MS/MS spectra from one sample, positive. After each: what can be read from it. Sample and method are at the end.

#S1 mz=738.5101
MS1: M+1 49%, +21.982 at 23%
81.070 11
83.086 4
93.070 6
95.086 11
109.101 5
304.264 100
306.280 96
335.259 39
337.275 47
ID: Likely formula C41H72NO8P ([M+H]+, ion C41H73NO8P+). Likely class: Glycerophospholipids. Retention 214 s. CE 30.
Possible structures for C41H72NO8P [M+H]+ (probability): CCC=CCC=CCC=CCCCCCCCC(=O)OCC(O)COP(=O)(O)OCCNC(=O)CCCCCCCC=CCC=CCCCCC, p=0.30 | something else, p=0.70
Peaks: m/z 81.070 C6H9+ | m/z 93.070 C7H9+ | m/z 95.086 C7H11+ | m/z 109.101 C8H13+ | m/z 304.264 C20H34NO+ | m/z 306.280 C20H36NO+ | m/z 335.259 C21H35O3+ | m/z 337.275 C21H37O3+

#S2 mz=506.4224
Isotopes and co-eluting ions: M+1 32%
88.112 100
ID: Best ion formula, uncertain: C31H56NO4+. Retention 238 s. CE 30.
Peaks: m/z 88.112 C5H14N+

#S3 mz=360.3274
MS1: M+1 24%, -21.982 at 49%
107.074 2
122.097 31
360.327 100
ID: Likely formula C24H41NO ([M+H]+, ion C24H42NO+). Retention 213 s. CE 30.
Possible structures for C24H41NO [M+H]+ (probability): N-(2,6-dimethylphenyl)hexadecanamide, CCCCCCCCCCCCCCCC(=O)Nc1c(C)cccc1C, p=0.10 | N-(4-ethylphenyl)hexadecanamide, CCCCCCCCCCCCCCCC(=O)Nc1ccc(CC)cc1, p=0.09 | something else, p=0.81
Peaks: m/z 122.097 C8H12N+ | m/z 360.327 C24H42NO+ precursor

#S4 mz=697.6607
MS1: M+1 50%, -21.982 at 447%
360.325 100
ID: Composition C44H86N2NaO2+; not identified further. This ion alone may not settle the call. Retention 226 s. CE 30.
Peaks: m/z 360.325 C22H43NNaO+

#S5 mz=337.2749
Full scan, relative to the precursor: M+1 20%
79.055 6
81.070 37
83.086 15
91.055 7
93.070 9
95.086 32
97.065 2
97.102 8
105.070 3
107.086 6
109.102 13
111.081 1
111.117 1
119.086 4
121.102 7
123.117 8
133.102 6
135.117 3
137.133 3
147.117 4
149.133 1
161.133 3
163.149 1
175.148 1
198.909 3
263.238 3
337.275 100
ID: Composition C21H37O3+; not identified further. May be an in-source fragment. Retention 229 s. CE 30.
Peaks: m/z 79.055 C6H7+ | m/z 81.070 C6H9+ | m/z 83.086 C6H11+ | m/z 91.055 C7H7+ | m/z 93.070 C7H9+ | m/z 95.086 C7H11+ | m/z 97.065 C6H9O+ | m/z 97.102 C7H13+ | m/z 105.070 C8H9+ | m/z 107.086 C8H11+ | m/z 109.102 C8H13+ | m/z 119.086 C9H11+ | m/z 121.102 C9H13+ | m/z 123.117 C9H15+ | m/z 133.102 C10H13+ | m/z 135.117 C10H15+ | m/z 137.133 C10H17+ | m/z 147.117 C11H15+ (C10H22O3 lost) | m/z 161.133 C12H17+ (C9H20O3 lost) | m/z 263.238 C18H31O+ (C3H6O2 lost) | m/z 337.275 C21H37O3+ precursor

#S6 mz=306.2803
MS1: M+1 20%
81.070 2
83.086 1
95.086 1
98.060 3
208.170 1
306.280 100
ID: Composition C20H36NO+; not identified further. May be an in-source fragment. Retention 229 s. CE 30.
Peaks: m/z 81.070 C6H9+ | m/z 83.086 C6H11+ | m/z 95.086 C7H11+ | m/z 98.060 C5H8NO+ | m/z 208.170 C13H22NO+ (C7H14 lost) | m/z 306.280 C20H36NO+ precursor

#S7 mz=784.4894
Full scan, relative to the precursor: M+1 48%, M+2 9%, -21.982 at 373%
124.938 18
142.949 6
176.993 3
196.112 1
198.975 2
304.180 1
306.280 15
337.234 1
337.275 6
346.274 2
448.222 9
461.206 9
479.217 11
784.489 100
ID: Unassigned. Retention 230 s. CE 30.

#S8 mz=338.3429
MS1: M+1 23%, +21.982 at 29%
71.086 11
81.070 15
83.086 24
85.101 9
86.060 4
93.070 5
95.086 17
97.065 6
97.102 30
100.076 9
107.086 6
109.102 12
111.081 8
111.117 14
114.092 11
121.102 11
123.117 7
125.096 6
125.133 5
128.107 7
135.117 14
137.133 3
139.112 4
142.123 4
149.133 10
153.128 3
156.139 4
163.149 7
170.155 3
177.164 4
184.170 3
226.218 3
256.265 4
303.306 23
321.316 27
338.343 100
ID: Composition C22H44NO+; not identified further. May be an in-source fragment. Retention 224 s. CE 30.
Peaks: m/z 71.086 C5H11+ | m/z 81.070 C6H9+ | m/z 83.086 C6H11+ | m/z 85.101 C6H13+ | m/z 86.060 C4H8NO+ | m/z 93.070 C7H9+ | m/z 95.086 C7H11+ | m/z 97.065 C6H9O+ | m/z 97.102 C7H13+ | m/z 100.076 C5H10NO+ | m/z 107.086 C8H11+ | m/z 109.102 C8H13+ | m/z 111.081 C7H11O+ | m/z 111.117 C8H15+ | m/z 114.092 C6H12NO+ | m/z 121.102 C9H13+ | m/z 123.117 C9H15+ | m/z 125.096 C8H13O+ | m/z 125.133 C9H17+ | m/z 128.107 C7H14NO+ | m/z 135.117 C10H15+ | m/z 137.133 C10H17+ | m/z 139.112 C9H15O+ (C13H29N lost) | m/z 142.123 C8H16NO+ (C14H28 lost) | m/z 149.133 C11H17+ (C11H27NO lost) | m/z 153.128 C10H17O+ (C12H27N lost) | m/z 156.139 C9H18NO+ (C13H26 lost) | m/z 163.149 C12H19+ (C10H25NO lost) | m/z 170.155 C10H20NO+ (C12H24 lost) | m/z 177.164 C13H21+ (C9H23NO lost) | m/z 184.170 C11H22NO+ (C11H22 lost) | m/z 226.218 C14H28NO+ (C8H16 lost) | m/z 256.265 C16H34NO+ (C6H10 lost) | m/z 303.306 C22H39+ (H2O + NH3 lost) | m/z 321.316 C22H41O+ (NH3 lost) | m/z 338.343 C22H44NO+ precursor

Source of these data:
Species: Homo sapiens
Mass spectrometer: Thermo Q Exactive Plus Orbitrap
Study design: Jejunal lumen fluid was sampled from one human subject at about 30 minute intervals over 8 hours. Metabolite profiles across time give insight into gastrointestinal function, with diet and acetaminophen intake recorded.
Time: time point 13
Material: jejunum lumen supernatant
Method: CSH, positive mode
Run details: factor: Time point 13
Data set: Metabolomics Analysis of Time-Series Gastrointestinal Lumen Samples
